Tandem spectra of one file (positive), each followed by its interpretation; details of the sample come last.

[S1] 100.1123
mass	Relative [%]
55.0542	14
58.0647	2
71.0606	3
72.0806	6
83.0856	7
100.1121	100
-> Likely formula C6H13N ([M+H]+, ion C6H14N+). Confidence 0.88.
Candidates for C6H13N [M+H]+, with the chance of each: Cyclohexylamine, NC1CCCCC1 (0.12); 2,2,3,3-tetramethylaziridine, CC1(C)NC1(C)C (0.04); something else (0.84)
Peak assignments: m/z 100.1121 precursor; m/z 83.0856 C6H11+; m/z 72.0806 C4H10N+; m/z 58.0647 C3H8N+; m/z 55.0542 C4H7+

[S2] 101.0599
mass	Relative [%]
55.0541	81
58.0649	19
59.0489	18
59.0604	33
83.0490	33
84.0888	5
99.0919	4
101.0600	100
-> Likely formula C5H8O2 ([M+H]+, ion C5H9O2+). Confidence 0.95.
Candidates for C5H8O2 [M+H]+, with the chance of each: 5-valerolactone, O=C1CCCCO1 (0.26); 4-pentenoic acid, C=CCCC(=O)O (0.08); Gamma-Valerolactone, CC1CCC(=O)O1 (0.06); Tiglic acid, CC=C(C)C(=O)O (0.04); Acetylacetone, CC(=O)CC(C)=O (0.03); something else (0.53)
Peak assignments: m/z 101.0600 precursor; m/z 83.0490 C5H7O+; m/z 59.0489 C3H7O+; m/z 55.0541 C4H7+

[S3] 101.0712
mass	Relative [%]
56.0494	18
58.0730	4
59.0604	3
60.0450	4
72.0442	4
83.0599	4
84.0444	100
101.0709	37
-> Ion formula C4H9N2O+; adduct and structure open. Confidence 1.00.
Peak assignments: m/z 101.0709 precursor; m/z 84.0444 C4H6NO+; m/z 83.0599 C4H7N2+; m/z 56.0494 C3H6N+

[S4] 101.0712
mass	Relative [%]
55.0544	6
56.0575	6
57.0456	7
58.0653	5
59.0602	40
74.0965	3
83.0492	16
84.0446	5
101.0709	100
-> Likely formula C4H8N2O ([M+H]+, ion C4H9N2O+). Confidence 0.92.
Candidates for C4H8N2O [M+H]+, with the chance of each: N'-ethenylacetohydrazide, C=CNNC(C)=O (0.10); something else (0.90)
Peak assignments: m/z 101.0709 precursor; m/z 84.0446 C4H6NO+; m/z 59.0602 C2H7N2+; m/z 58.0653 C3H8N+; m/z 57.0456 C2H5N2+

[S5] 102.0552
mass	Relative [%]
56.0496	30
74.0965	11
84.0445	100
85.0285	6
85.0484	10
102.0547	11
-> Likely formula C4H7NO2 ([M+H]+, ion C4H8NO2+). Confidence 0.75.
Peak assignments: m/z 102.0547 precursor; m/z 85.0285 C4H5O2+; m/z 84.0445 C4H6NO+; m/z 56.0496 C3H6N+

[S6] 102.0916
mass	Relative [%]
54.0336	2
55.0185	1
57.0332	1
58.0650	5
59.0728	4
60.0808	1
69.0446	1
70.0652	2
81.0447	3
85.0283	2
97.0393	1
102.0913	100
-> Ion formula C5H12NO+; adduct and structure open. Confidence 1.00.
Peak assignments: m/z 102.0913 precursor; m/z 70.0652 C4H8N+; m/z 60.0808 C3H10N+; m/z 58.0650 C3H8N+; m/z 57.0332 C3H5O+; m/z 55.0185 C3H3O+; m/z 54.0336 C3H4N+

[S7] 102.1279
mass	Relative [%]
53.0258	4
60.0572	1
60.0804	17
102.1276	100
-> Ion formula C6H16N+; adduct and structure open. Confidence 1.00.
Peak assignments: m/z 102.1276 precursor; m/z 60.0804 C3H10N+

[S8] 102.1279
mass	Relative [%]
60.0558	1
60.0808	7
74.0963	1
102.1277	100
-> Ion formula C6H16N+; adduct and structure open. Confidence 1.00.
Peak assignments: m/z 102.1277 precursor; m/z 74.0963 C4H12N+; m/z 60.0808 C3H10N+

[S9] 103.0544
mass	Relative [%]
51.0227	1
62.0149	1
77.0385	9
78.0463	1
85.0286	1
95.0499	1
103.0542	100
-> Ion formula C8H7+; adduct and structure open. Confidence 0.91.
Peak assignments: m/z 103.0542 precursor; m/z 78.0463 C6H6+•; m/z 77.0385 C6H5+; m/z 51.0227 C4H3+

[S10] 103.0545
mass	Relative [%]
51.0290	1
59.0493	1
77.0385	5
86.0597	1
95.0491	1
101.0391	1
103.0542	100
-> Ion formula C8H7+; adduct and structure open. Confidence 0.94.
Peak assignments: m/z 103.0542 precursor; m/z 77.0385 C6H5+

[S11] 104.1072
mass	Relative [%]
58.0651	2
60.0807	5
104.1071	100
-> Best structure, with high confidence: Choline, C[N+](C)(C)CCO (C5H14NO, [M]+). Confidence 0.93.
Candidates for C5H14NO [M]+, with the chance of each: Choline, C[N+](C)(C)CCO (0.93); something else (0.07)
Peak assignments: m/z 104.1071 precursor; m/z 60.0807 C3H10N+ protonated trimethylamine; m/z 58.0651 C3H8N+ dimethyliminium

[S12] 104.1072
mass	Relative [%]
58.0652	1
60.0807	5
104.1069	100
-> Best structure, with high confidence: Choline, C[N+](C)(C)CCO (C5H14NO, [M]+). Likely class: Organonitrogen compounds. Confidence 0.93.
Candidates for C5H14NO [M]+, with the chance of each: Choline, C[N+](C)(C)CCO (0.93); something else (0.07)
Peak assignments: m/z 104.1069 precursor; m/z 60.0807 C3H10N+ protonated trimethylamine; m/z 58.0652 C3H8N+ dimethyliminium
